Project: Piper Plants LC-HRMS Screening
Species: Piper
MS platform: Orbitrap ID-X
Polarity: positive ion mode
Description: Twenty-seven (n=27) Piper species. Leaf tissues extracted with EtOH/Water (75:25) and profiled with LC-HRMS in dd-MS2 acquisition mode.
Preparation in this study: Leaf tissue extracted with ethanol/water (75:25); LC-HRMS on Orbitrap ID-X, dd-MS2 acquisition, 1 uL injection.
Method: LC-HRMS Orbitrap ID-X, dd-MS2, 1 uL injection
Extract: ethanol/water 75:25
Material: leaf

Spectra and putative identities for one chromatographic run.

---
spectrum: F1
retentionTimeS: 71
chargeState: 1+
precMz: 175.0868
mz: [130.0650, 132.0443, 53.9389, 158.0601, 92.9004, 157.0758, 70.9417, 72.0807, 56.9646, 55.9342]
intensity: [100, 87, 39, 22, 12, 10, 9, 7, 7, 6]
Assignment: Ion formula C10H11N2O+; adduct and structure open. Possibly formed in the source.
Peak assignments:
- 158.0601 = C10H8NO+ (NH3 lost)
- 157.0758 = C10H9N2+ (H2O lost)
- 132.0443 = C8H6NO+ (C2H5N lost)
- 130.0650 = C9H8N+ (CH3NO lost)

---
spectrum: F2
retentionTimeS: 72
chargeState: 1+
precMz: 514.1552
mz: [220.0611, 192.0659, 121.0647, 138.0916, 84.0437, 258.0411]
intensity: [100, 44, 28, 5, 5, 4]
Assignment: The ion is best explained as C20H30F2NO10S+.
Peak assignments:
- 220.0611 = C8H11FNO5+
- 121.0647 = C8H9O+

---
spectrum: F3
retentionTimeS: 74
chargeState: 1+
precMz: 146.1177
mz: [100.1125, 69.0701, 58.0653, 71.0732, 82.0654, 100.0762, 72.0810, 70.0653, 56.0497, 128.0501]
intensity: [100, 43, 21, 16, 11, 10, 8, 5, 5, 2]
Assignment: N-Methylisoleucine, C7H15NO2, [M+H]+, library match (level 2). SMILES CCC(C)C(NC)C(=O)O Isomers are not excluded.
Peak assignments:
- 100.1125 = C6H14N+ (CH2O2 lost)
- 72.0810 = C4H10N+ (C3H6O2 lost)
- 70.0653 = C4H8N+ (C3H8O2 lost)
- 69.0701 = C5H9+ (C2H7NO2 lost)
- 58.0653 = C3H8N+ (C4H8O2 lost)
- 56.0497 = C3H6N+ (C4H10O2 lost)

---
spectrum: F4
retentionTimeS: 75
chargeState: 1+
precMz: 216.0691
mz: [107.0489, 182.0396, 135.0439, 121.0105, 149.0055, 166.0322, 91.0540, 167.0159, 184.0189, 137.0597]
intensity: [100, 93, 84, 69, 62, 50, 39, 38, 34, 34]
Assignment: C9H14NO3S+; most likely C9H13NO3S as [M+H]+. No structure assigned.
Peak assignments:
- 184.0189 = C8H8O3S+•
- 182.0396 = C9H10O2S+•
- 167.0159 = C8H7O2S+ (CH7NO lost)
- 166.0322 = C8H8NOS+ (CH6O2 lost)
- 149.0055 = C8H5OS+ (CH9NO2 lost)
- 137.0597 = C8H9O2+ (CH5NOS lost)
- 135.0439 = C8H7O2+ (CH7NOS lost)
- 121.0105 = C7H5S+ (C2H9NO3 lost)
- 107.0489 = C7H7O+
- 91.0540 = C7H7+

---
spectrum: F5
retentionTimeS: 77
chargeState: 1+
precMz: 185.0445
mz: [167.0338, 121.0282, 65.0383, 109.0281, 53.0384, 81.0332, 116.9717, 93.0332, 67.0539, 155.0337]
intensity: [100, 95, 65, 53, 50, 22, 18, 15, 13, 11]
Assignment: C8H9O5+; most likely C8H8O5 as [M+H]+. No structure assigned.
Peak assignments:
- 167.0338 = C8H7O4+ (H2O lost)
- 155.0337 = C7H7O4+ (CH2O lost)
- 121.0282 = C7H5O2+ (CH2O2 + H2O lost)
- 109.0281 = C6H5O2+ (C2H4O3 lost)
- 93.0332 = C6H5O+ (C2H4O4 lost)
- 81.0332 = C5H5O+
- 67.0539 = C5H7+
- 65.0383 = C5H5+
- 53.0384 = C4H5+
